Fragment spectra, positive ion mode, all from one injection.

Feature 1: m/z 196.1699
strong (>30%): 196.170 [C12H22NO+ precursor]
weak (<5%): 81.070 [C6H9+] 84.045 [C4H6NO+] 95.086 [C7H11+]
Ion formula C12H22NO+; adduct and structure open. (p = 1.00). Retention 471 s. Energy setting: 30.

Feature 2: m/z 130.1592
strong (>30%): 88.112 [C5H14N+] 130.159 [C8H20N+ precursor]
medium (5-30%): 74.097 [C4H12N+]
weak (<5%): 80.996
Ion formula C8H20N+; adduct and structure open. Class: Organonitrogen compounds. (p = 1.00). Retention 471 s. Energy setting: 30.

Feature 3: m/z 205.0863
strong (>30%): 149.023 [C8H5O3+]
Ion formula C12H13O3+; adduct and structure open. Possibly formed in the source. (p = 0.97). Retention 472 s. Energy setting: 30.

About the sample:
Organism or sample type: Arabidopsis thaliana
Acquired on: Thermo Q Exactive HF hybrid Orbitrap
Run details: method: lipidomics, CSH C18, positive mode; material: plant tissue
Data set: Arabidopsis Nit1 knockout metabolomics
